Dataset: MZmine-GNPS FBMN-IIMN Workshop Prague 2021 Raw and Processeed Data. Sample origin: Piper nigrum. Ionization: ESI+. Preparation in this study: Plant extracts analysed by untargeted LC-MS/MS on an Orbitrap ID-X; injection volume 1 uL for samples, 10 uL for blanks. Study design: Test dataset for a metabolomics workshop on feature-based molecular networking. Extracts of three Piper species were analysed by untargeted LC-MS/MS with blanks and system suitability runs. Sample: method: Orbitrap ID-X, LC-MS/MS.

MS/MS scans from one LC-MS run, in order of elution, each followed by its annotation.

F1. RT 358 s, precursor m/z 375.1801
103.054:57[C8H7+] 107.049:50[C7H7O+] 119.049:55[C8H7O+] 131.049:195[C9H7O+] 133.065:51[C9H9O+] 135.080:51[C9H11O+] 137.060:999[C8H9O2+] 147.044:61[C9H7O2+] 151.075:72[C9H11O2+] 163.075:257[C10H11O2+] 167.070:447[C9H11O3+] 175.039:68[C10H7O3+] 176.042:90 208.069:50
Interpretation: The ion is C21H27O6+. Confidence 1.00.
Possible structures (probability): 0.18 COc1cc(CC(CO)C(CO)Cc2cc(OC)c(O)c(OC)c2)ccc1O as [M+H-H2O]+; 0.04 COc1cc(CC2COCC2Cc2cc(OC)c(O)c(OC)c2)ccc1O as [M+H]+ (in silico); 0.78 not listed

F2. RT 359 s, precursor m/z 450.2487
151.075:999[C9H11O2+] 172.088:96 177.090:188[C11H13O2+] 188.084:122 189.091:373[C12H13O2+] 201.091:308[C13H13O2+] 203.106:293[C13H15O2+] 231.101:171[C14H15O3+] 320.140:74 422.986:59
Interpretation: C24H36NO7+; most likely C24H32O7 as [M+NH4]+. No structure assigned. Confidence 0.98.
Possible structures for C24H32O7 [M+NH4]+ (probability): 0.07 CCOC(c1ccc(OC)c(OC)c1)C1COC(c2ccc(OC)c(OC)c2)C1CO (in silico); 0.06 2,5-bis(3,4-dimethoxyphenyl)-3,4-bis(methoxymethyl)oxolane, COCC1C(c2ccc(OC)c(OC)c2)OC(c2ccc(OC)c(OC)c2)C1COC; 0.03 COCC1C(c2ccc(OC)c(OC)c2)c2cc(OC)c(OC)cc2CC1(O)COC; 0.84 not listed

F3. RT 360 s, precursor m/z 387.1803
131.049:82[C9H7O+] 136.052:70 137.059:999[C8H9O2+] 151.039:105[C8H7O3+] 151.075:606[C9H11O2+] 167.070:172[C9H11O3+] 172.089:62 174.068:69 181.049:222[C9H9O4+] 188.083:126[C12H12O2+•] 189.091:294[C12H13O2+ loss of C10H14O4] 191.070:120[C11H11O3+ loss of C11H16O3] 201.091:419[C13H13O2+ loss of C9H14O4] 203.107:149[C13H15O2+ loss of C9H12O4]
Interpretation: The ion is C22H27O6+. Confidence 1.00.

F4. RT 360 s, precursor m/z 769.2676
95.010:35[C3H4NaO2+] 157.047:29[C5H10NaO4+] 185.042:213[C6H10NaO5+] 201.036:102[C6H10NaO6+] 203.052:160[C6H12NaO6+] 365.120:112[C16H22NaO8+] 381.115:238[C16H22NaO9+] 395.111:70 410.134:470 411.142:48 505.168:82 535.179:42 585.194:83 769.266:999[C37H46NaO16+ precursor]
Interpretation: C37H46NaO16+; most likely C37H46O16 as [M+Na]+. No structure assigned. Confidence 0.98.

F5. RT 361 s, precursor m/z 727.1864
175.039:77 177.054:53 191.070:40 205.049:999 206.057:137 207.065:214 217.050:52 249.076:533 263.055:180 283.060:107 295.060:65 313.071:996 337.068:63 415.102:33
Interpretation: Unassigned.

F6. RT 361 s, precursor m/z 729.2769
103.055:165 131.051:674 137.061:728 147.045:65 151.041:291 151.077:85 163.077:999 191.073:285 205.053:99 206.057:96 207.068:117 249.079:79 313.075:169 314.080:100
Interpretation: No annotation.

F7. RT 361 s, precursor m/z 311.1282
58.065:160 105.069:75[C8H9+] 133.064:108[C9H9O+ loss of C10H10O3] 137.059:999[C8H9O2+ loss of C11H10O2] 155.049:68[C11H7O+ loss of C8H12O3] 159.080:118[C11H11O+ loss of C8H8O3] 177.089:86 187.075:199[C12H11O2+ loss of C7H8O2] 191.085:418[C15H11+ loss of C4H8O4] 219.080:582[C16H11O+ loss of C3H8O3] 236.083:112[C16H12O2+•] 247.075:135[C17H11O2+ loss of C2H8O2] 251.106:514[C17H15O2+ loss of C2H4O2] 266.125:70
Interpretation: The ion is C19H19O4+. Confidence 0.98.

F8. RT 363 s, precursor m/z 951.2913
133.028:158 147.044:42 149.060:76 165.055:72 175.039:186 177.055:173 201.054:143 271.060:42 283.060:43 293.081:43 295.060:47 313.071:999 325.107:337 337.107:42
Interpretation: Not annotated.
